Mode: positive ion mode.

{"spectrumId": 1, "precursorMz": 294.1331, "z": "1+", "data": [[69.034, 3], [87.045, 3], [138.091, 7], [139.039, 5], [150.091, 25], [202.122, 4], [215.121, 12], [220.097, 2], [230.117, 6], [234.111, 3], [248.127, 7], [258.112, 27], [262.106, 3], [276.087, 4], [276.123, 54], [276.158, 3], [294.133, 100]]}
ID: Fragment formulas: 276.123 C15H18NO4+, 258.112 C15H16NO3+. C15H20NO5+; most likely C15H19NO5 as [M+H]+. No structure assigned. tR 285 s.

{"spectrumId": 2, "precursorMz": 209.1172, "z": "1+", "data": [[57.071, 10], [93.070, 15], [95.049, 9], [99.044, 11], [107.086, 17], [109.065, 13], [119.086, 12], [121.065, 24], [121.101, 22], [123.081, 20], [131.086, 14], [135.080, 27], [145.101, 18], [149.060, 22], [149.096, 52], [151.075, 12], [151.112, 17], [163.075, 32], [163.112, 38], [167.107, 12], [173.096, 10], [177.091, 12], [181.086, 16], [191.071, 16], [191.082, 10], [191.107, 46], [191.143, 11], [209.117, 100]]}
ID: Peaks explained: 191.107 C12H15O2+, 149.096 C10H13O+. Composition C12H17O3+; not identified further. tR 278 s.

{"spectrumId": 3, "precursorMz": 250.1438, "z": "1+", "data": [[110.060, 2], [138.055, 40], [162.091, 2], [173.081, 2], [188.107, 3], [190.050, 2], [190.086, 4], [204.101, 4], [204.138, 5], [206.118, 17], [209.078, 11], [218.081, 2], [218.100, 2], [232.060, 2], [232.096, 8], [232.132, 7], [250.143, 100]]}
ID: Assigned ions: 206.118 C12H16NO2+, 204.138 C13H18NO+, 138.055 C7H8NO2+. Composition C14H20NO3+; not identified further. tR 271 s.

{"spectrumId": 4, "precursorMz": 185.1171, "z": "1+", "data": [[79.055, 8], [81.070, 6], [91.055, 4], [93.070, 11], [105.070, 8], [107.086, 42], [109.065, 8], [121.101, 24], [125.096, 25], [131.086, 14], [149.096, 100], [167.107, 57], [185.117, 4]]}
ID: Composition C10H17O3+; not identified further. tR 281 s.

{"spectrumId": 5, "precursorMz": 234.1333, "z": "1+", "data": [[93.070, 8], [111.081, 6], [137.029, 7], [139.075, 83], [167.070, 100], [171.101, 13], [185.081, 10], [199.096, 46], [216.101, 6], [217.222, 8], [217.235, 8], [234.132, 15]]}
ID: Main product ions: 199.096 C10H15O4+, 171.101 C9H15O3+, 167.070 C9H11O3+, 139.075 C8H11O2+. C10H20NO5+; most likely C10H16O5 as [M+NH4]+. No structure assigned. tR 272 s.

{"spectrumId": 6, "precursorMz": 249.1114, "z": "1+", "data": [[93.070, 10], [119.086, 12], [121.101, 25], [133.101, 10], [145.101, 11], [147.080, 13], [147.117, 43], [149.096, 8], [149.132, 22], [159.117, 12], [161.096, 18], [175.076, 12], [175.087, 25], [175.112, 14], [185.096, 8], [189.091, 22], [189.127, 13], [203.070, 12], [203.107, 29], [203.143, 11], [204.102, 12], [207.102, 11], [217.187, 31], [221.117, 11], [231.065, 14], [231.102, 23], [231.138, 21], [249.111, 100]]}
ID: Fragment formulas: 203.107 C13H15O2+, 147.117 C11H15+, 121.101 C9H13+. Composition C14H17O4+; not identified further. tR 287 s.

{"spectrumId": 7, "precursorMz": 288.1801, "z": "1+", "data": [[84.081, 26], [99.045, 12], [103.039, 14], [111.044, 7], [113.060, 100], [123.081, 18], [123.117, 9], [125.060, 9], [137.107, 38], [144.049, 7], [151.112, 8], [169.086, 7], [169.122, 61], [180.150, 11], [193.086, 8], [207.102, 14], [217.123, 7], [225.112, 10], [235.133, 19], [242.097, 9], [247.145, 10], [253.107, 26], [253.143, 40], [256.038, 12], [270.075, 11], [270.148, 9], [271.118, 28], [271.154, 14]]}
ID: Assigned ions: 253.143 C14H21O4+, 169.122 C10H17O2+, 113.060 C6H9O2+. Composition C14H26NO5+; not identified further. tR 269 s.

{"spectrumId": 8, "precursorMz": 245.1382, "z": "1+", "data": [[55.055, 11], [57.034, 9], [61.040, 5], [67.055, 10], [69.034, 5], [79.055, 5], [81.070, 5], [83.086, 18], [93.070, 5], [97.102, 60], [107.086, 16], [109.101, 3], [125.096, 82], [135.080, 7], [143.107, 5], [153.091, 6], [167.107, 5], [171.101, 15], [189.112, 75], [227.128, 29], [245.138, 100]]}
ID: Assigned ions: 189.112 C9H17O4+, 125.096 C8H13O+, 97.102 C7H13+, 83.086 C6H11+. Level 3: related to the [M+H]+ ion of Diethyl 2-methyl-3-oxosuccinate, CCOC(=O)C(=O)C(C)C(=O)OCC, with +C3H6 (+42.0470 Da). 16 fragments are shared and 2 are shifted. Ion C12H21O5+, neutral C12H20O5. The link is tentative. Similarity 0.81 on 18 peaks. tR 280 s.

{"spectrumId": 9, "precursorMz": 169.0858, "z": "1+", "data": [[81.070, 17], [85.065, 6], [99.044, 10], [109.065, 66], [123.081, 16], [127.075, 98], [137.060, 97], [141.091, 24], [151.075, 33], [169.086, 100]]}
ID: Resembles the [M+H-H2O]+ spectrum of Vanylglycol (COc1cc(C(O)CO)ccc1O, m/z 167.0703); the precursor differs by +H2. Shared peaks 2, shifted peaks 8. That gives C9H13O3+. The scaffold is a hypothesis. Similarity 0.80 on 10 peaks. tR 269 s.

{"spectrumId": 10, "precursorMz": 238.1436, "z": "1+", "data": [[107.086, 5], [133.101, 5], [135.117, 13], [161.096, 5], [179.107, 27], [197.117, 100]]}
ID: Assigned ions: 197.117 C11H17O3+, 179.107 C11H15O2+. Composition C13H20NO3+; not identified further. tR 286 s.

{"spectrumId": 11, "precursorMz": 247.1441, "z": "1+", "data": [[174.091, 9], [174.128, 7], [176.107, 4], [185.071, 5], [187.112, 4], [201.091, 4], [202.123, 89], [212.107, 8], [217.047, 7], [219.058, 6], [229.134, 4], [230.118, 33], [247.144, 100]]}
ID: Composition C14H19N2O2+; not identified further. tR 278 s.

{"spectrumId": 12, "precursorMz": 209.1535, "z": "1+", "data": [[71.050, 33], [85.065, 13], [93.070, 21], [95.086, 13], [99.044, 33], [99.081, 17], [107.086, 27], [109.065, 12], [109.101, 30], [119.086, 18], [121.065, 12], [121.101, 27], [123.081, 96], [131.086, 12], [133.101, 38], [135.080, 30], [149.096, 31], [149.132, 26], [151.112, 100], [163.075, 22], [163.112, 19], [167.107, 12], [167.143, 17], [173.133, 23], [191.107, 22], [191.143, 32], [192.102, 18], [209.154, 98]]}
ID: Composition C13H21O2+; not identified further. tR 274 s.

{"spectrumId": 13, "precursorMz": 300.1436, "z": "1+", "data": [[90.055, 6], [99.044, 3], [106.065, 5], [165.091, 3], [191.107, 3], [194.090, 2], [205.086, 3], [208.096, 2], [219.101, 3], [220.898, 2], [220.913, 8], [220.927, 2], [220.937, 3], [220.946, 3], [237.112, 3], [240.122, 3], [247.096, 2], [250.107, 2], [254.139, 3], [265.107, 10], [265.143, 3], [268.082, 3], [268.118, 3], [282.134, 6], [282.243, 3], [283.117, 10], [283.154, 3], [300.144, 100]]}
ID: Composition C14H22NO6+; not identified further. tR 273 s.

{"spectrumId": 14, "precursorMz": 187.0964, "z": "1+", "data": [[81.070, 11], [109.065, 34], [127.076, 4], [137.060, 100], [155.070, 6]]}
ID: Main product ions: 137.060 C8H9O2+, 109.065 C7H9O+. Composition C9H15O4+; not identified further. tR 269 s.

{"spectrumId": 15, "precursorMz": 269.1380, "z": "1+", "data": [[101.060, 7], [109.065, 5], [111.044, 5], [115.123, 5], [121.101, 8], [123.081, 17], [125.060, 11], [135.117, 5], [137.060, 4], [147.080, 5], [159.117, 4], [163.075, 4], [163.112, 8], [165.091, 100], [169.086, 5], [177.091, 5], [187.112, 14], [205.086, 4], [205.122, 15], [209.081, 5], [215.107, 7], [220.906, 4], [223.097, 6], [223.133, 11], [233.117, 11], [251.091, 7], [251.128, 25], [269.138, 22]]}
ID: Composition C14H21O5+; not identified further. tR 281 s.

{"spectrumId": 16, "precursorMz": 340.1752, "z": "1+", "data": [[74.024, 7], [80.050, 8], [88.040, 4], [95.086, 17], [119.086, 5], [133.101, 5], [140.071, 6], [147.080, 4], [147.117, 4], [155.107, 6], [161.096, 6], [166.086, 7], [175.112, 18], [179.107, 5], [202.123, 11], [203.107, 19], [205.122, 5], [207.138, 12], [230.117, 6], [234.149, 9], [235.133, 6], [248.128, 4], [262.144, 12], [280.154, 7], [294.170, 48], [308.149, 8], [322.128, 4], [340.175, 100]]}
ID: C17H26NO6+; most likely C17H25NO6 as [M+H]+. No structure assigned. Class: Carboxylic acids and derivatives. tR 276 s.

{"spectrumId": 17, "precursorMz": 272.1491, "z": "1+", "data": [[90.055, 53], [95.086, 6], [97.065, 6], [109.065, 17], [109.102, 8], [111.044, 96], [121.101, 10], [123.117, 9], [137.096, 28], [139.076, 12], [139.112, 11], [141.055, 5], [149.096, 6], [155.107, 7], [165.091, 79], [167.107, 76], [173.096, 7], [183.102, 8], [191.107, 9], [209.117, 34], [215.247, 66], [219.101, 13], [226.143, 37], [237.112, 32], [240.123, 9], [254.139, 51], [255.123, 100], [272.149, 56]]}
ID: Composition C13H22NO5+; not identified further. tR 272 s.

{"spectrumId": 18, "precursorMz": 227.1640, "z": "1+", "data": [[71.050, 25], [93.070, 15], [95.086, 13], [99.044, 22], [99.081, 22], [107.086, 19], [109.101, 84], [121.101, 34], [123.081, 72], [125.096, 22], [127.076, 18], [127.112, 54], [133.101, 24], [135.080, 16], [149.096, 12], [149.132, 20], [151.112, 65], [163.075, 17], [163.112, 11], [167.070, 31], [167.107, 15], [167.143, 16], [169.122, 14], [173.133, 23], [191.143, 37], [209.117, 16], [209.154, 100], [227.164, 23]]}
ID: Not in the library, but it fragments like 7-methylidene-10-oxo-4-propan-2-ylundec-5-enoic acid (C=C(C=CC(CCC(=O)O)C(C)C)CCC(C)=O) offset by -26.0157 = -C2H2. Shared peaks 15, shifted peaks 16. Ion C13H23O3+, neutral C13H22O3. The formula is firmer than the structure. tR 275 s.

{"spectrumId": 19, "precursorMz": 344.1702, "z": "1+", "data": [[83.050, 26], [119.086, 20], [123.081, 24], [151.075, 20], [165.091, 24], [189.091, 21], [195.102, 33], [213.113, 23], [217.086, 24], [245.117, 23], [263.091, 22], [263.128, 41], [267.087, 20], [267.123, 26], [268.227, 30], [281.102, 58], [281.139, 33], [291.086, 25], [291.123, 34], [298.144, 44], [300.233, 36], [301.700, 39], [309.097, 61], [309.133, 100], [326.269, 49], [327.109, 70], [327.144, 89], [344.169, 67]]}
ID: C16H26NO7+; most likely C16H22O7 as [M+NH4]+. No structure assigned. tR 279 s.

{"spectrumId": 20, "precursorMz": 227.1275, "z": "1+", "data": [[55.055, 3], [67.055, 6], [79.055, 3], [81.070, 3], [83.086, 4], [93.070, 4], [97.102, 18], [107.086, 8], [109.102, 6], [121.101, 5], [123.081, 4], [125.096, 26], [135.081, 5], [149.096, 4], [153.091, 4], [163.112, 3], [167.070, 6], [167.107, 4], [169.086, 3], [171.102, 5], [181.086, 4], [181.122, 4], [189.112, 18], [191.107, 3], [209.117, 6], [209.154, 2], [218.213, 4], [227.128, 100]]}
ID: Composition C12H19O4+; not identified further. tR 281 s.

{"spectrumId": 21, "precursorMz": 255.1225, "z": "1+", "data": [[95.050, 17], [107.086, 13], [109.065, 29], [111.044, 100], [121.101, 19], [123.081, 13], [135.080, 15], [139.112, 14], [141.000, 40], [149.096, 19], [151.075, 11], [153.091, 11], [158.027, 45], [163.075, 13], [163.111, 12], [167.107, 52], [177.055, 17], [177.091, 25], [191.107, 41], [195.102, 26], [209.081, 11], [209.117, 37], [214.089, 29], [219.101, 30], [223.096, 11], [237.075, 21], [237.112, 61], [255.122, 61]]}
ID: Fragment formulas: 237.112 C13H17O4+, 219.101 C13H15O3+, 209.117 C12H17O3+, 191.107 C12H15O2+, 167.107 C10H15O2+, 111.044 C6H7O2+. Composition C13H19O5+; not identified further. tR 271 s.

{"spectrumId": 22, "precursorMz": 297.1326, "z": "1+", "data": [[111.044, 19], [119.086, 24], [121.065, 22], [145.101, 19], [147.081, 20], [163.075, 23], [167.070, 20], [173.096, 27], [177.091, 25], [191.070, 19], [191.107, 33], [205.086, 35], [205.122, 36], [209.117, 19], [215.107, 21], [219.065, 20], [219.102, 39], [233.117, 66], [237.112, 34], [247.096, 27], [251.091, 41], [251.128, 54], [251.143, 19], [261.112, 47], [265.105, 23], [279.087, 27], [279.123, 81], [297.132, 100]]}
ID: C15H21O6+; most likely C15H20O6 as [M+H]+. No structure assigned. tR 281 s.

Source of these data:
Organism listed for the study: Synechococcus and Environmental
MS platform: Q-Exactive HF
Preparation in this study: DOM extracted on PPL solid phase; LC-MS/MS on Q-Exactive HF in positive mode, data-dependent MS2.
Method: Q-Exactive HF, positive mode, MS2
Study: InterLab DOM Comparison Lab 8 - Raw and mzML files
